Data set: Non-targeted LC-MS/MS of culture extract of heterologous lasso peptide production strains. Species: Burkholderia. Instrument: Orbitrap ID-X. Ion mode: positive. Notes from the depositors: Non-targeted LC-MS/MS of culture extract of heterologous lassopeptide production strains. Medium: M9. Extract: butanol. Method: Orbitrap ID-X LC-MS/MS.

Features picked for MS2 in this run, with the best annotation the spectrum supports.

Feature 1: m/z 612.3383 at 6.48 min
460.269=999 <C26H38NO6+>
552.316=993 <C29H46NO9+ loss of C2H4O2>
98.060=697 <C5H8NO+>
154.086=497 <C8H12NO2+>
442.259=468
316.227=460 <C20H30NO2+>
398.269=295 <C25H36NO3+>
268.155=279 <C14H22NO4+>
208.133=220 <C12H18NO2+>
128.107=149 <C7H14NO+>
520.290=134 <C28H42NO8+ loss of C3H8O3>
110.096=123 <C7H12N+>
201.076=111 <C9H13O5+>
290.212=109 <C18H28NO2+>
99.044=104 <C5H7O2+>
180.139=103 <C11H18NO+>
150.091=102 <C9H12NO+>
159.117=101 <C12H15+>
Assignment: Composition C31H50NO11+; not identified further. Confidence 0.99.

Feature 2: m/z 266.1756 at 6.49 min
98.060=999 <C5H8NO+>
109.101=456 <C8H13+>
107.085=344 <C8H11+>
111.080=246 <C7H11O+>
266.176=228 <C15H24NO3+ (precursor)>
93.070=223 <C7H9+>
99.044=189 <C5H7O2+>
154.087=130 <C8H12NO2+>
55.054=127 <C4H7+>
110.096=97 <C7H12N+>
136.076=85 <C8H10NO+>
81.033=81 <C5H5O+>
150.091=80 <C9H12NO+>
151.112=72 <C10H15O+>
67.054=68 <C5H7+>
81.070=66 <C6H9+>
70.065=65 <C4H8N+>
248.165=64 <C15H22NO2+ loss of H2O>
Assignment: Composition C15H24NO3+; not identified further. Confidence 1.00.

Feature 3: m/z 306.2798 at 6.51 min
91.054=999 <C7H7+>
58.065=390 <C3H8N+>
214.217=278 <C13H28NO+ loss of C7H8>
306.281=223 <C20H36NO+ (precursor)>
235.061=58
98.060=36
71.033=18
Assignment: Ion C20H36NO+, likely [M]+ of C20H36NO; structure open. Confidence 0.84.
Chance of each structure for C20H36NO [M]+: CCCCCCCCCCCC[N+](C)(O)Cc1ccccc1 (in silico), p=0.07 | C[N+](C)(CCCCCCCCCCCO)Cc1ccccc1 (in silico), p=0.06 | none of these, p=0.87

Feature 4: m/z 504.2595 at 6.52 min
175.075=999 <C11H11O2+>
98.060=299 <C5H8NO+>
154.086=166 <C8H12NO2+>
208.133=145 <C12H18NO2+>
128.107=125 <C7H14NO+>
136.076=105 <C8H10NO+>
110.096=99 <C7H12N+>
99.044=88 <C5H7O2+>
223.157=85
150.091=80 <C9H12NO+>
268.155=74 <C14H22NO4+>
147.080=68 <C10H11O+>
124.076=67 <C7H10NO+>
444.241=60
410.235=57
119.085=53 <C9H11+>
154.122=53 <C9H16NO+>
111.080=51 <C7H11O+>
Assignment: Composition C27H38NO8+; not identified further. Confidence 0.94.

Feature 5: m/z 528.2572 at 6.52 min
528.256=999 <C27H39NNaO8+ (precursor)>
468.236=938 <C25H35NNaO6+ loss of C2H4O2>
341.196=160 <C18H29O6+>
208.133=158 <C12H18NO2+>
450.225=142 <C25H33NNaO5+ loss of C2H6O3>
438.225=141 <C24H33NNaO5+ loss of C3H6O3>
398.195=121
244.131=92 <C13H19NNaO2+>
428.244=91 <C25H34NO5+>
154.086=74 <C8H12NO2+>
340.189=72 <C19H27NNaO3+>
99.044=72 <C5H7O2+>
98.060=66 <C5H8NO+>
324.194=54 <C19H27NNaO2+>
326.173=50 <C18H25NNaO3+>
146.058=44 <C7H9NNaO+>
342.205=44 <C19H29NNaO3+>
160.073=36
Assignment: Ion C27H39NNaO8+, likely [M+Na]+ of C27H39NO8; structure open. Confidence 1.00.

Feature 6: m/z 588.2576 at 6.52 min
588.258=999 <C28H43ClNO10+ (precursor)>
98.060=531 <C5H8NO+>
129.010=500 <C6H6ClO+>
99.044=454 <C5H7O2+>
304.191=413 <C18H26NO3+>
110.096=376 <C7H12N+>
528.235=358 <C26H39ClNO8+ loss of C2H4O2>
154.086=276 <C8H12NO2+>
128.107=190 <C7H14NO+>
352.212=173 <C19H30NO5+>
294.170=173 <C16H24NO4+>
268.155=164 <C14H22NO4+>
208.133=160 <C12H18NO2+>
154.122=149 <C9H16NO+>
429.246=139
234.149=138 <C14H20NO2+>
107.085=130 <C8H11+>
262.180=130 <C16H24NO2+>
Assignment: Composition C28H43ClNO10+; not identified further. Confidence 0.91.

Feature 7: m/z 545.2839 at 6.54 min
370.199=999 <C20H29NNaO4+>
545.284=945 <C27H42N2NaO8+ (precursor)>
485.262=813 <C25H38N2NaO6+ loss of C2H4O2>
467.252=409 <C25H36N2NaO5+ loss of C2H6O3>
430.221=150 <C22H33NNaO6+>
342.204=72 <C19H29NNaO3+>
208.134=62 <C12H18NO2+>
527.269=60
415.223=59
98.060=56 <C5H8NO+>
154.087=40 <C8H12NO2+>
72.080=38
166.884=35
137.023=35
84.080=32
75.011=31
294.851=31
232.011=31
Assignment: Composition C27H42N2NaO8+; not identified further. This ion alone may not settle the call. Confidence 0.93.

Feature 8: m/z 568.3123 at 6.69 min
332.222=999 <C20H30NO3+>
98.060=875 <C5H8NO+>
508.290=868 <C27H42NO8+ loss of C2H4O2>
99.044=669 <C5H7O2+>
154.086=378 <C8H12NO2+>
268.155=323 <C14H22NO4+>
476.264=261 <C26H38NO7+ loss of C3H8O3>
458.254=221 <C26H36NO6+>
208.133=213 <C12H18NO2+>
150.091=151 <C9H12NO+>
110.096=130 <C7H12N+>
128.107=128 <C7H14NO+>
568.310=103 <C29H46NO10+ (precursor)>
81.033=94 <C5H5O+>
490.279=93 <C27H40NO7+ loss of C2H6O3>
107.085=92 <C8H11+>
159.117=92 <C12H15+>
119.085=88 <C9H11+>
Assignment: Composition C29H46NO10+; not identified further. Confidence 1.00.

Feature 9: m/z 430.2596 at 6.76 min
430.261=999 <C25H36NO5+ (precursor)>
98.060=826 <C5H8NO+>
95.049=544 <C6H7O+>
154.086=407 <C8H12NO2+>
110.096=253 <C7H12N+>
128.107=206 <C7H14NO+>
159.117=159 <C12H15+>
145.101=154 <C11H13+>
133.102=152 <C10H13+>
124.112=150 <C8H14N+>
99.044=146 <C5H7O2+>
105.070=144 <C8H9+>
93.070=143 <C7H9+>
161.096=135 <C11H13O+>
180.139=133 <C11H18NO+>
81.033=129 <C5H5O+>
208.134=111 <C12H18NO2+>
136.075=105 <C8H10NO+>
Assignment: Composition C25H36NO5+; not identified further. Confidence 1.00.

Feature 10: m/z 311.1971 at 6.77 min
86.060=999 <C4H8NO+>
169.098=432 <C8H13N2O2+>
123.092=337 <C7H11N2+>
210.149=328 <C12H20NO2+>
97.101=142 <C7H13+>
152.071=140 <C8H10NO2+>
96.081=105 <C6H10N+>
69.070=88 <C5H9+>
125.096=76
83.086=72 <C6H11+>
Assignment: Ion formula probably C16H27N2O4+. Confidence 0.82.

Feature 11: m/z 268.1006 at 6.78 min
96.081=999 <C6H10N+>
136.062=426
109.065=314 <C7H9O+>
99.044=288 <C5H7O2+>
110.096=276 <C7H12N+>
91.054=264 <C7H7+>
128.107=222 <C7H14NO+>
69.070=200 <C5H9+>
55.054=172 <C4H7+>
79.054=84 <C6H7+>
98.060=61 <C5H8NO+>
71.049=46 <C4H7O+>
119.060=45
155.016=36
82.065=33
111.080=30
67.054=26
108.081=25
Assignment: Ion C13H18NO3S+, likely [M+H]+ of C13H17NO3S; structure open. Confidence 0.93.
Chance of each structure: 5-cyanopentyl 4-methylbenzenesulfonate, Cc1ccc(S(=O)(=O)OCCCCCC#N)cc1 as [M+H]+, p=0.30 | (cyclohexylideneamino) 4-methylbenzenesulfonate, Cc1ccc(S(=O)(=O)ON=C2CCCCC2)cc1 as [M+H]+, p=0.07 | 6-[(4-methylphenyl)sulfonylamino]hexanoic acid, Cc1ccc(S(=O)(=O)NCCCCCC(=O)O)cc1 as [M+H-H2O]+, p=0.03 | none of these, p=0.60

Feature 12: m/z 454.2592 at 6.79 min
98.060=999 <C5H8NO+>
128.107=766 <C7H14NO+>
154.086=699 <C8H12NO2+>
185.096=625 <C13H13O+>
394.238=594 <C25H32NO3+ loss of C2H4O2>
110.096=483 <C7H12N+>
99.044=460 <C5H7O2+>
297.186=432 <C20H25O2+>
109.065=369 <C7H9O+>
173.096=314 <C12H13O+>
279.175=301 <C20H23O+>
208.133=263 <C12H18NO2+>
225.128=261 <C16H17O+>
314.212=240 <C20H28NO2+>
239.143=231 <C17H19O+>
268.155=205 <C14H22NO4+>
157.101=174 <C12H13+>
159.081=173 <C11H11O+>
Assignment: Composition C27H36NO5+; not identified further. Confidence 0.99.

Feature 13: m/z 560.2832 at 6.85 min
398.231=999 <C22H33NNaO4+>
560.283=968 <C28H43NNaO9+ (precursor)>
338.209=520 <C20H29NNaO2+>
500.262=313 <C26H39NNaO7+ loss of C2H4O2>
430.220=290 <C22H33NNaO6+>
340.188=209 <C19H27NNaO3+>
400.210=126 <C21H31NNaO5+>
316.228=123 <C20H30NO2+>
394.236=105 <C23H33NNaO3+>
458.251=105 <C24H37NNaO6+>
185.042=101 <C6H10NaO5+>
456.272=92 <C25H39NNaO5+>
98.060=77 <C5H8NO+>
370.199=68 <C20H29NNaO4+>
342.204=56 <C19H29NNaO3+>
328.189=54 <C18H27NNaO3+>
478.280=53 <C26H40NO7+ loss of C2H3NaO2>
324.193=50 <C19H27NNaO2+>
Assignment: Ion C28H43NNaO9+, likely [M+Na]+ of C28H43NO9; structure open. Confidence 0.97.
Chance of each structure for C28H43NO9 [M+Na]+: CC(=O)OC(C)C=CC(=O)NC1CC(C)C(CC=C(C)C=CC2CC(O)(CO)CC(CC(=O)O)O2)OC1C (in silico), p=0.12 | CC(=O)OC(C)C=CC(=O)NC1CC(C)C(CC=C(C)C=CC2CC(C)(O)CC(O)(CC(=O)O)O2)OC1C, p=0.09 | COC(=O)CC1CC(O)C(O)C(C=CC(C)=CCC2OC(C)C(NC(=O)C=CC(C)OC(C)=O)CC2C)O1, p=0.03 | none of these, p=0.76

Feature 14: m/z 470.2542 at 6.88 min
98.060=999 <C5H8NO+>
154.086=788 <C8H12NO2+>
410.234=581 <C25H32NO4+ loss of C2H4O2>
99.044=472 <C5H7O2+>
128.107=404 <C7H14NO+>
110.096=391 <C7H12N+>
162.091=258 <C10H12NO+>
295.170=248 <C20H23O2+>
312.197=234 <C20H26NO2+>
330.207=214 <C20H28NO3+>
313.181=213
109.065=206 <C7H9O+>
126.091=202 <C7H12NO+>
237.128=198 <C17H17O+>
208.133=177 <C12H18NO2+>
136.076=171
195.117=171 <C15H15+>
145.101=156 <C11H13+>
Assignment: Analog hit: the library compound | CC(=O)OC(C)C=CC(=O)NC1CC(C)C(CC=C(C)C=CC2OC(C)(O)CC3(CO3)C2O)OC1C | [M+H-2H2O]+ | delta -2.0157 | -H2. Ion formula C27H36NO6+. The scaffold is a hypothesis.

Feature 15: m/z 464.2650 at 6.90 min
98.060=999 <C5H8NO+>
464.264=778 <C25H38NO7+ (precursor)>
154.086=265 <C8H12NO2+>
208.133=223 <C12H18NO2+>
446.254=192 <C25H36NO6+ loss of H2O>
69.033=188 <C4H5O+>
81.070=156 <C6H9+>
93.070=148 <C7H9+>
318.207=128 <C19H28NO3+>
150.091=124 <C9H12NO+>
107.085=121 <C8H11+>
111.044=116 <C6H7O2+>
119.085=114 <C9H11+>
133.101=108 <C10H13+>
128.107=106 <C7H14NO+>
404.244=101 <C23H34NO5+ loss of C2H4O2>
386.232=95 <C23H32NO4+ loss of C2H6O3>
145.101=90 <C11H13+>
Assignment: Composition C25H38NO7+; not identified further. Confidence 0.99.

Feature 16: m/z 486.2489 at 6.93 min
426.228=999 <C25H32NO5+ loss of C2H4O2>
154.086=826 <C8H12NO2+>
98.060=806 <C5H8NO+>
175.075=591 <C11H11O2+>
208.133=482 <C12H18NO2+>
110.096=302 <C7H12N+>
136.075=249 <C8H10NO+>
99.044=235 <C5H7O2+>
293.154=197 <C20H21O2+>
147.080=175 <C10H11O+>
180.138=167 <C11H18NO+>
128.107=162 <C7H14NO+>
408.218=149 <C25H30NO4+ loss of C2H6O3>
139.038=137 <C7H7O3+>
253.122=133 <C17H17O2+>
81.033=129 <C5H5O+>
268.155=127 <C14H22NO4+>
145.101=112 <C11H13+>
Assignment: Composition C27H36NO7+; not identified further. Confidence 0.99.

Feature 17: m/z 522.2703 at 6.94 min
318.207=999 <C19H28NO3+>
98.060=512 <C5H8NO+>
154.086=442 <C8H12NO2+>
444.238=291 <C25H34NO6+ loss of C2H6O3>
462.248=207 <C25H36NO7+ loss of C2H4O2>
268.155=176 <C14H22NO4+>
426.228=166 <C25H32NO5+ loss of C2H8O4>
208.133=157 <C12H18NO2+>
319.214=146 <C19H29NO3+•>
128.107=127 <C7H14NO+>
110.096=93 <C7H12N+>
145.101=87 <C11H13+>
99.044=78 <C5H7O2+>
139.039=75 <C7H7O3+>
408.218=70 <C25H30NO4+>
320.222=69 <C19H30NO3+>
180.139=65 <C11H18NO+>
311.165=58 <C20H23O3+>
Assignment: Ion C27H40NO9+, likely [M+H]+ of C27H39NO9; structure open. Confidence 0.82.

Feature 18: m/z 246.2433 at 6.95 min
246.243=999 <C14H32NO2+ (precursor)>
88.075=848
70.065=515
106.086=458
57.070=322 <C4H9+>
102.091=226
228.233=122 <C14H30NO+ loss of H2O>
71.085=47 <C5H11+>
58.065=30
62.060=30
85.101=25
202.216=20
121.084=17
184.206=12
91.054=12
71.068=12
55.054=9
Assignment: Composition C14H32NO2+; not identified further. Confidence 1.00.

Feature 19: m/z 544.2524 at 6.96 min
400.210=999 <C21H31NNaO5+>
340.189=599 <C19H27NNaO3+>
318.207=136 <C19H28NO3+>
544.251=78 <C27H39NNaO9+ (precursor)>
342.204=59 <C19H29NNaO3+>
98.060=55 <C5H8NO+>
304.152=31
358.201=21
208.133=21
422.230=18
134.058=17
401.220=15
154.087=14
220.095=12
206.080=12
340.139=11
262.142=10
500.261=10
Assignment: Ion C27H39NNaO9+, likely [M+Na]+ of C27H39NO9; structure open. Confidence 1.00.
Chance of each structure for C27H39NO9 [M+Na]+: CC(=O)OC(C)C=CC(=O)NC1CC(C)C(CC=C(C)C=CC2CC3(CO3)CC(OC(=O)O)O2)OC1C, p=0.08 | CC(=O)OC(C)C=CC(=O)NC1CC(C)C(CC=C(C)C=CC2OC(C)(O)C(=O)C3(CO3)C2O)OC1C (in silico), p=0.04 | none of these, p=0.88

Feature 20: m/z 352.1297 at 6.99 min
227.082=999 <C13H11N2O2+>
255.077=783 <C14H11N2O3+ loss of C5H7NO>
285.018=374
155.073=237 <C11H9N+•>
70.065=224 <C4H8N+>
230.012=131
239.012=91
243.991=75
329.008=55
231.007=51
181.077=51
98.060=38
352.129=35 <C19H18N3O4+ (precursor)>
285.051=32
227.056=30
303.030=28
108.072=22
287.825=22
Assignment: Ion C19H18N3O4+, likely [M+H]+ of C19H17N3O4; structure open. Confidence 0.94.
Chance of each structure for C19H17N3O4 [M+H]+: CC(=O)c1nc(C(=O)N2CCCC2C(=O)O)cc2c1[nH]c1ccccc12 (in silico), p=0.14 | none of these, p=0.86

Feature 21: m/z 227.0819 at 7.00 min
227.082=999 <C13H11N2O2+ (precursor)>
181.076=443 <C12H9N2+ loss of CH2O2>
157.076=349 <C10H9N2+ loss of C3H2O2>
209.071=238 <C13H9N2O+ loss of H2O>
86.096=206
86.060=139
185.071=123 <C11H9N2O+ loss of C2H2O>
154.065=80 <C11H8N+ loss of C2H3NO2>
68.049=79 <C4H6N+>
55.054=67
95.086=51
182.060=51 <C12H8NO+ loss of CH3NO>
67.054=50 <C5H7+>
93.070=43
69.070=41
155.060=41 <C10H7N2+ loss of C3H4O2>
114.055=40
81.070=35
Assignment: Composition C13H11N2O2+; not identified further. Confidence 1.00.

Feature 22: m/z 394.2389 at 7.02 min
208.133=999 <C12H18NO2+>
110.096=411 <C7H12N+>
394.238=404 <C25H32NO3+ (precursor)>
98.060=342 <C5H8NO+>
180.138=296 <C11H18NO+>
128.107=200 <C7H14NO+>
185.096=198 <C13H13O+>
154.086=137 <C8H12NO2+>
109.065=126 <C7H9O+>
190.123=89 <C12H16NO+>
225.127=83 <C16H17O+>
69.070=80 <C5H9+>
173.096=79 <C12H13O+>
99.044=76 <C5H7O2+>
145.101=67 <C11H13+>
183.117=66 <C14H15+>
221.132=65 <C17H17+>
296.201=65 <C20H26NO+ loss of C5H6O2>
Assignment: Composition C25H32NO3+; not identified further. This ion alone may not settle the call. Confidence 0.91.

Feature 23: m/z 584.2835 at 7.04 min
584.282=999 <C30H43NNaO9+ (precursor)>
524.261=903 <C28H39NNaO7+ loss of C2H4O2>
434.230=296 <C25H33NNaO4+>
506.251=275 <C28H37NNaO6+ loss of C2H6O3>
452.241=219 <C25H35NNaO5+>
98.059=188 <C5H8NO+>
252.159=139 <C14H22NO3+>
566.272=85 <C30H41NNaO8+ loss of H2O>
454.220=84 <C24H33NNaO6+>
502.280=83 <C28H40NO7+ loss of C2H3NaO2>
266.174=81
154.085=79 <C8H12NO2+>
268.154=71 <C14H22NO4+>
308.184=59 <C15H27NNaO4+>
208.133=55 <C12H18NO2+>
436.204=44
451.232=43 <C24H35O8+>
232.130=43 <C12H19NNaO2+>
Assignment: Ion C30H43NNaO9+, likely [M+Na]+ of C30H43NO9; structure open. Confidence 0.98.

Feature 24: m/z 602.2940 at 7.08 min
602.297=999 <C30H45NNaO10+ (precursor)>
542.275=944 <C30H40NO8+ loss of H5NaO2>
472.233=263 <C26H34NO7+>
252.160=153 <C14H22NO3+>
98.060=77 <C5H8NO+>
208.134=69 <C12H18NO2+>
354.203=57 <C20H29NNaO3+>
99.044=51 <C5H7O2+>
84.081=42 <C5H10N+>
150.090=33
218.064=32
Assignment: Ion C30H45NNaO10+, likely [M+Na]+ of C30H45NO10; structure open. Confidence 0.99.

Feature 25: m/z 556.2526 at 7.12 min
452.243=999 <C27H34NO5+>
512.264=656 <C27H39NNaO7+ loss of CO2>
556.254=477 <C28H39NNaO9+ (precursor)>
98.060=377 <C5H8NO+>
382.201=308 <C23H28NO4+>
84.081=269 <C5H10N+>
342.206=185 <C21H28NO3+>
224.092=184 <C11H14NO4+>
154.087=155 <C8H12NO2+>
478.282=140
341.198=107 <C21H27NO3+•>
208.134=107 <C12H18NO2+>
496.233=91
320.223=76
426.189=73 <C22H29NNaO6+>
268.155=72 <C14H22NO4+>
110.097=57 <C7H12N+>
128.107=57 <C7H14NO+>
Assignment: Ion C28H39NNaO9+, likely [M+Na]+ of C28H39NO9; structure open. Confidence 0.99.

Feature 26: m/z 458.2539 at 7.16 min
98.060=999 <C5H8NO+>
458.256=997 <C26H36NO6+ (precursor)>
154.086=744 <C8H12NO2+>
110.096=254 <C7H12N+>
136.076=233 <C8H10NO+>
180.139=191 <C11H18NO+>
159.117=190 <C12H15+>
208.133=190 <C12H18NO2+>
95.049=179 <C6H7O+>
81.034=160 <C5H5O+>
128.107=149 <C7H14NO+>
157.101=136 <C12H13+>
173.133=133 <C13H17+>
197.133=131 <C15H17+>
67.054=130 <C5H7+>
93.070=127 <C7H9+>
119.085=112 <C9H11+>
183.065=112 <C9H11O4+>
Assignment: Composition C26H36NO6+; not identified further. Confidence 0.91.

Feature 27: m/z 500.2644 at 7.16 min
154.086=999 <C8H12NO2+>
98.060=949 <C5H8NO+>
343.192=513
162.092=502 <C10H12NO+>
440.246=312
325.181=305
128.107=292 <C7H14NO+>
299.166=242
197.133=234 <C15H17+>
99.044=234 <C5H7O2+>
221.134=209
110.096=208 <C7H12N+>
360.219=175
268.156=160
97.065=160 <C6H9O+>
157.101=150 <C12H13+>
195.117=131 <C15H15+>
500.266=127 <C28H38NO7+ (precursor)>
Assignment: Composition C28H38NO7+; not identified further. Confidence 0.95.

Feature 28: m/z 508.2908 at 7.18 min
98.060=999 <C5H8NO+>
448.270=832 <C25H38NO6+ loss of C2H4O2>
154.086=575 <C8H12NO2+>
128.107=425 <C7H14NO+>
316.227=407 <C20H30NO2+>
508.290=338 <C27H42NO8+ (precursor)>
110.096=333 <C7H12N+>
208.133=294 <C12H18NO2+>
430.259=270 <C25H36NO5+ loss of C2H6O3>
180.138=251 <C11H18NO+>
268.154=221 <C14H22NO4+>
159.116=178 <C12H15+>
145.101=175 <C11H13+>
187.148=175 <C14H19+>
119.085=159 <C9H11+>
93.069=145 <C7H9+>
81.033=136 <C5H5O+>
107.085=133 <C8H11+>
Assignment: Composition C27H42NO8+; not identified further. Confidence 1.00.

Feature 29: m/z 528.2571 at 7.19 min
354.203=999 <C20H29NNaO3+>
528.255=736 <C27H39NNaO8+ (precursor)>
340.188=570 <C19H27NNaO3+>
414.225=534 <C22H33NNaO5+>
468.235=509 <C25H35NNaO6+ loss of C2H4O2>
370.198=185 <C20H29NNaO4+>
98.060=183 <C5H8NO+>
400.210=169 <C21H31NNaO5+>
332.221=124 <C20H30NO3+>
406.236=116 <C24H33NNaO3+>
424.245=112 <C24H35NNaO4+>
398.194=94 <C21H29NNaO5+>
208.133=92 <C12H18NO2+>
450.225=73 <C25H33NNaO5+ loss of C2H6O3>
342.204=71 <C19H29NNaO3+>
318.206=52 <C19H28NO3+>
446.253=49
428.244=48 <C25H34NO5+>
Assignment: Ion C27H39NNaO8+, likely [M+Na]+ of C27H39NO8; structure open. Confidence 1.00.
